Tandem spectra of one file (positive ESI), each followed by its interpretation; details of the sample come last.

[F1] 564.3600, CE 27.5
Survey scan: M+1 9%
59.9667 35
66.0774 116
66.0797 179
70.9527 33
87.0447 257 C4H7O2+
87.0810 49 C5H11O+
89.0604 999 C4H9O2+
90.9772 34
96.9652 92
97.0545 36
107.0709 78 C4H11O3+
115.0565 65
117.0915 44 C6H13O2+
121.1226 33
131.0706 82 C6H11O3+
133.0863 765 C6H13O3+
149.1176 216
159.0823 42
175.0963 39
177.1125 124 C8H17O4+
205.1156 33
213.8083 38
249.8203 34
274.0870 38
290.2973 35
426.8520 41
481.4511 39
547.7935 37
Assignment: [M+NH4]+ of C24H50O13: dodecaethylene glycol, OCCOCCOCCOCCOCCOCCOCCOCCOCCOCCOCCOCCO. Class: Organooxygen compounds. Confidence 0.92. RT = 0.8 min.
Ranked candidates for C24H50O13 [M+NH4]+: dodecaethylene glycol, OCCOCCOCCOCCOCCOCCOCCOCCOCCOCCOCCOCCO (0.92) | none of these (0.08)

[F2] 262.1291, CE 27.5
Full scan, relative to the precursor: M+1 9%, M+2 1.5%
58.0661 10
59.0500 18
70.0659 50 C4H8N+
74.0608 16
90.9772 14
114.0555 999 C5H8NO2+
117.0551 17
122.0816 26
132.0659 30
144.0658 10
214.2169 101
226.1978 12
232.1184 94 C10H18NO5+ (CH2O lost)
Assignment: Ion formula C11H20NO6+; adduct and structure open. Confidence 0.98. RT = 1.0 min

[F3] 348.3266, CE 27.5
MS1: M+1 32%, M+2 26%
96.9627 29
96.9663 20
130.1594 81 C8H20N+
219.1748 999 C15H23O+
348.3260 29 C23H42NO+ precursor
Assignment: Ion formula C23H42NO+; adduct and structure open. Confidence 0.99. RT = 1.0 min

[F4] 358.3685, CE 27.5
57.0707 12 C4H9+
66.0465 31
80.9485 7
87.0447 17 C4H7O2+
88.0763 13 C4H10NO+
89.0603 12
91.0548 15
96.9624 7
96.9653 11
102.0917 5 C5H12NO+
103.0393 6
103.0759 6 C5H11O2+
106.0868 13 C4H12NO2+
109.1017 6 C8H13+
131.0709 5
133.0862 14
147.0656 5
149.0238 7
164.9209 7
285.2418 19
340.3581 27 C22H46NO+ (H2O lost)
358.3684 999 C22H48NO2+ precursor
Assignment: Ion formula probably C22H48NO2+. Confidence 0.90. RT = 1.0 min.
Ranked candidates for C22H44O2 [M+NH4]+: behenic-acid, CCCCCCCCCCCCCCCCCCCCCC(=O)O (0.23) | none of these (0.77)

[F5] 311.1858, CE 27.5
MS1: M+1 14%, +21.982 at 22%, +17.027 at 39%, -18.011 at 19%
57.0708 277 C4H9+
69.0707 55 C5H9+
71.0864 58 C5H11+
80.9486 68
81.0706 124 C6H9+
83.0499 54 C5H7O+
83.0862 75 C6H11+
91.0549 54 C7H7+
95.0862 115 C7H11+
96.9645 116
107.0497 178 C7H7O+
109.0652 53 C7H9O+
109.1017 118 C8H13+
121.1014 77
123.0807 52 C8H11O+
123.1172 54
149.0964 54 C10H13O+
153.0551 51 C8H9O3+
181.0500 88 C9H9O4+
191.1069 91 C12H15O2+
199.0607 137 C9H11O5+
209.1176 999 C12H17O3+
237.1125 947 C13H17O4+ (C4H10O lost)
247.2065 65
255.1232 112 C13H19O5+ (C4H8 lost)
265.1799 107
275.2010 113
293.2117 79
Assignment: Likely formula C17H26O5 ([M+H]+, ion C17H27O5+). Confidence 0.83. RT = 1.1 min

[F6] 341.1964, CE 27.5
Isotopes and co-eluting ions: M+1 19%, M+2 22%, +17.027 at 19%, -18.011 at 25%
57.0708 229 C4H9+
69.0707 97 C5H9+
71.0500 173 C4H7O+
71.0864 67 C5H11+
80.9486 389
81.0707 97 C6H9+
83.0499 96 C5H7O+
83.0863 86 C6H11+
85.1019 64 C6H13+
89.0604 520 C4H9O2+
95.0862 117 C7H11+
96.9623 81
96.9657 119
101.0603 196 C5H9O2+
103.0396 60 C4H7O3+
107.0497 336 C7H7O+
109.1017 63 C8H13+
119.0708 136 C5H11O3+
121.1017 63
133.0864 213 C6H13O3+
135.1172 98
149.0601 476 C9H9O2+
149.1176 63
163.1122 263 C11H15O+
164.9210 152
267.1232 999 C14H19O5+ (C4H10O lost)
323.1862 218 C18H27O5+ (H2O lost)
341.1944 58 C18H29O6+ precursor
Assignment: Ion formula probably C18H29O6+. Confidence 0.82. RT = 1.1 min

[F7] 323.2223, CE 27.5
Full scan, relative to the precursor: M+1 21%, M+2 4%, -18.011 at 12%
57.0708 240 C4H9+
65.9299 159
80.9485 54
82.9456 41
83.0862 68 C6H11+
85.0291 425 C4H5O2+
96.9634 79
101.0239 309 C4H5O3+
103.0395 182 C4H7O3+
107.9675 53
121.1016 50
129.0551 335 C6H9O3+
133.1016 80 C10H13+
161.0961 107 C11H13O+
165.0549 144 C9H9O3+
175.1124 145 C12H15O+
179.1068 107 C11H15O2+
180.8948 248
193.1227 151 C12H17O2+
203.1070 132
207.1022 45 C12H15O3+
221.1176 999 C13H17O3+
249.1857 58 C16H25O2+ (C3H6O2 lost)
267.1599 197 C15H23O4+ (C4H8 lost)
277.1435 42
277.1806 53 C17H25O3+ (C2H6O lost)
281.1749 53
323.2218 51 C19H31O4+ precursor
Assignment: Likely formula C19H30O4 ([M+H]+, ion C19H31O4+). Confidence 0.74. RT = 1.4 min

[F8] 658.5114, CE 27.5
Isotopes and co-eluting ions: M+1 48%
57.0708 264 C4H9+
66.0333 454
69.0706 53 C5H9+
71.0863 229 C5H11+
73.0657 100 C4H9O+
73.9496 60
83.0866 51 C6H11+
85.1019 156 C6H13+
87.0448 348 C4H7O2+
87.0810 87 C5H11O+
89.0604 999 C4H9O2+
92.0885 53
96.9635 200
107.0708 59 C4H11O3+
109.1021 62 C8H13+
111.9791 54
112.8612 55
117.0912 63 C6H13O2+
117.8785 52
131.0706 141 C6H11O3+
133.0863 840 C6H13O3+
149.1176 157
175.0893 50
177.1123 254 C8H17O4+
211.1033 52
307.1289 65
341.3226 54 C25H41+
605.5287 59
Assignment: Ion formula C33H72NO11+; adduct and structure open. Confidence 0.95. RT = 2.8 min

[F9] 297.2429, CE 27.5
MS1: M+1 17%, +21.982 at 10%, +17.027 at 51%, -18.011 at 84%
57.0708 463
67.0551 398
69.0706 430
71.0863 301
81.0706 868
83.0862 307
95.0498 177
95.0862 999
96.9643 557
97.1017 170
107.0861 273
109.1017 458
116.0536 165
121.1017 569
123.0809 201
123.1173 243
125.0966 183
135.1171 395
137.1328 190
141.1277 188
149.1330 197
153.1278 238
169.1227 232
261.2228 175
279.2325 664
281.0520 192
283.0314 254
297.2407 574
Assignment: Unknown. RT = 3.0 min

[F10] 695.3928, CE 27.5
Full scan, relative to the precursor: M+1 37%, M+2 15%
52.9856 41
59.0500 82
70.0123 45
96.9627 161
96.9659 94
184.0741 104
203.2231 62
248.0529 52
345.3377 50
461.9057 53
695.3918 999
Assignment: Unassigned. RT = 3.5 min

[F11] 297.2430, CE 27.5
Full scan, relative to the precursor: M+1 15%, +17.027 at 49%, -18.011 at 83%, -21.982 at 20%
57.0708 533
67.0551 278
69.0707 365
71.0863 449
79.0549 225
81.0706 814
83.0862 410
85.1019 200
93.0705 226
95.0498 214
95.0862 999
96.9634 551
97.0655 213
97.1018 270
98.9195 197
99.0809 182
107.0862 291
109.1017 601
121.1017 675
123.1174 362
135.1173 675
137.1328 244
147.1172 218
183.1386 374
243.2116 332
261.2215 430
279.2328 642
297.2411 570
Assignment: No confident match or formula. RT = 4.6 min

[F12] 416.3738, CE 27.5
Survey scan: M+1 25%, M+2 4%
61.9318 128
71.0863 150 C5H11+
96.9635 705
97.1014 177 C7H13+
101.0603 316 C5H9O2+
111.0446 300 C6H7O2+
119.0862 205 C9H11+
129.0550 999 C6H9O3+
147.0655 422 C6H11O4+
164.9212 148
222.8797 160
Assignment: Likely formula C24H46O4 ([M+NH4]+, ion C24H50NO4+). Confidence 0.94. RT = 5.7 min.
Ranked candidates for C24H46O4 [M+NH4]+: 1-O-pentadecyl 6-O-propan-2-yl hexanedioate, CCCCCCCCCCCCCCCOC(=O)CCCCC(=O)OC(C)C (0.16) | bis(2-ethylheptyl) hexanedioate, CCCCCC(CC)COC(=O)CCCCC(=O)OCC(CC)CCCCC (in silico) (0.03) | none of these (0.81)

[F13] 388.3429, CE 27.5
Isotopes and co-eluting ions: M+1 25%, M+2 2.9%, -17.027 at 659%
55.0550 25
57.0708 153 C4H9+
59.9264 10
71.0864 285 C5H11+
75.0388 12
80.9485 21
83.8937 10
89.0604 119
96.9627 47
96.9661 25
97.1018 10
101.0603 258 C5H9O2+
104.8538 11
107.9674 16
111.0445 251 C6H7O2+
113.1330 23
129.0550 999 C6H9O3+
133.0863 87
147.0655 923 C6H11O4+
149.1172 12
164.9209 18
171.1019 252 C9H15O3+
178.9567 10
189.1130 54 C9H17O4+
201.1357 13
207.1231 36
231.1593 66 C12H23O4+
338.3805 13
Assignment: Ion formula C22H46NO4+; adduct and structure open. Confidence 1.00. RT = 5.8 min

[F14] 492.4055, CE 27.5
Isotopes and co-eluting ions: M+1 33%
57.0708 549 C4H9+
59.0500 11
71.0864 875 C5H11+
85.1019 999 C6H13+
89.0604 27
90.9772 20
96.9652 30
99.1174 128 C7H15+
133.0865 15
141.1641 53 C10H21+
149.0237 416 C8H5O3+
164.9211 21
167.0344 57 C8H7O4+
191.0706 46 C11H11O3+
209.0814 68 C11H13O4+
220.9353 35
270.2444 13
288.9233 31
Assignment: Likely formula C30H50O4 ([M+NH4]+, ion C30H54NO4+). Confidence 0.93. RT = 7.2 min.
Ranked candidates for C30H50O4 [M+NH4]+: Diundecyl phthalate, CCCCCCCCCCCOC(=O)c1ccccc1C(=O)OCCCCCCCCCCC (0.15) | bis(9-methyldecyl) benzene-1,2-dicarboxylate, CC(C)CCCCCCCCOC(=O)c1ccccc1C(=O)OCCCCCCCCC(C)C (0.11) | 1-O-decyl 2-O-dodecyl benzene-1,2-dicarboxylate, CCCCCCCCCCCCOC(=O)c1ccccc1C(=O)OCCCCCCCCCC (0.04) | none of these (0.70)

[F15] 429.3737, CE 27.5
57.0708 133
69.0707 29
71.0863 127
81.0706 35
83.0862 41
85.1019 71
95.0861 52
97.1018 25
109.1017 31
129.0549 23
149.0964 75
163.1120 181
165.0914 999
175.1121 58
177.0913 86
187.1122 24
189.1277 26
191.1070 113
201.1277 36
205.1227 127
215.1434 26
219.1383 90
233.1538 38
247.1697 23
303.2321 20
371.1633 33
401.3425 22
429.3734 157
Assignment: Unassigned. RT = 9.5 min

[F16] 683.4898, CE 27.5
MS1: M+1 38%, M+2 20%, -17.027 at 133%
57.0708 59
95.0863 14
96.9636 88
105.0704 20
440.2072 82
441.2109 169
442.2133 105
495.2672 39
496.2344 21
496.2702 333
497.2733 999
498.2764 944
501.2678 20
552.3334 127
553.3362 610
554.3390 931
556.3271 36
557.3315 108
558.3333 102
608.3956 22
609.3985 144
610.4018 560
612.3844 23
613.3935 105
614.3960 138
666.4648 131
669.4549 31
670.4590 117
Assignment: No confident match or formula. RT = 10.6 min

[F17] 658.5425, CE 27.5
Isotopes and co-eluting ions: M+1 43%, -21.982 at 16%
57.0708 302 C4H9+
65.9316 84
67.0551 121 C5H7+
69.0707 95 C5H9+
71.0863 230 C5H11+
81.0706 207 C6H9+
83.0864 109 C6H11+
85.1019 159 C6H13+
89.0604 302
91.0548 79 C7H7+
93.0706 71 C7H9+
95.0861 256 C7H11+
96.9643 76
97.1020 58 C7H13+
105.0705 65 C8H9+
109.1017 141 C8H13+
117.0704 67 C9H9+
119.0861 65 C9H11+
121.1018 89
131.0859 103 C10H11+
133.0863 174
133.1018 87 C10H13+
145.1017 65 C11H13+
171.1172 61 C13H15+
185.1331 60 C14H17+
293.2270 75 C22H29+
313.2742 999 C19H37O3+
385.2744 135 C25H37O3+
Assignment: Likely formula C41H68O5 ([M+NH4]+, ion C41H72NO5+). Confidence 0.97. RT = 11.5 min

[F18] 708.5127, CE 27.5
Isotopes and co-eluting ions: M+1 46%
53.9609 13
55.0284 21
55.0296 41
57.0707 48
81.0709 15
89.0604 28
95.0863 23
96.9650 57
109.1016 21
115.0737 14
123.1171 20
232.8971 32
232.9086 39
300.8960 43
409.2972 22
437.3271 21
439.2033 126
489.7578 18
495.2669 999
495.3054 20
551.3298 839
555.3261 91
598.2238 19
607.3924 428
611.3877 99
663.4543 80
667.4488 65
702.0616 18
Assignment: Not annotated. RT = 11.8 min

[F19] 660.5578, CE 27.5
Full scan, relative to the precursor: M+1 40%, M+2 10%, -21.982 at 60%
57.0708 416 C4H9+
67.0551 298 C5H7+
69.0707 241 C5H9+
71.0863 361 C5H11+
81.0706 521 C6H9+
83.0863 263 C6H11+
85.1019 238 C6H13+
89.0604 204
91.0550 196 C7H7+
93.0705 204 C7H9+
95.0862 554 C7H11+
96.9632 179
97.1019 168 C7H13+
107.0861 178 C8H11+
109.1017 288 C8H13+
119.0861 187 C9H11+
121.1017 213
131.0859 247 C10H11+
133.0864 163
135.1171 176
145.1017 163 C11H13+
159.1174 166 C12H15+
173.1331 161 C13H17+
197.0816 206 C10H13O4+
313.2537 212 C22H33O+
313.2745 999 C19H37O3+
339.2899 363 C21H39O3+
387.2900 443 C25H39O3+
Assignment: Ion formula probably C41H74NO5+. RT = 12.0 min

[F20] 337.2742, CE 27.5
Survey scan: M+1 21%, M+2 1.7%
55.0552 280 C4H7+
57.0344 248 C3H5O+
57.0708 169 C4H9+
67.0551 800 C5H7+
69.0708 627 C5H9+
79.0549 118 C6H7+
80.9487 112
81.0707 999 C6H9+
83.0863 548 C6H11+
93.0706 220 C7H9+
95.0862 904 C7H11+
96.9650 123
97.1018 318 C7H13+
99.0810 135 C6H11O+
105.0703 107 C8H9+
107.0861 223 C8H11+
109.1017 529 C8H13+
119.0860 140 C9H11+
121.1016 273
123.1173 280
133.1016 189 C10H13+
135.1172 165
137.1328 133 C10H17+
147.1171 110 C11H15+
149.1329 122
161.1327 110 C12H17+
263.2369 139
337.2739 907 C21H37O3+ precursor
Assignment: Ion formula C21H37O3+; adduct and structure open. Confidence 1.00. RT = 12.3 min

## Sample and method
Species: Homo sapiens
Mass spectrometer: Thermo Q Exactive Orbitrap
Study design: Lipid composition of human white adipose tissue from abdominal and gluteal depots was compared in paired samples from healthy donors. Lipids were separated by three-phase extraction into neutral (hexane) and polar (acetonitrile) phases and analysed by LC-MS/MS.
Material: adipose tissue
Extract: hexane phase (neutral lipids)
Clinical group: healthy
Run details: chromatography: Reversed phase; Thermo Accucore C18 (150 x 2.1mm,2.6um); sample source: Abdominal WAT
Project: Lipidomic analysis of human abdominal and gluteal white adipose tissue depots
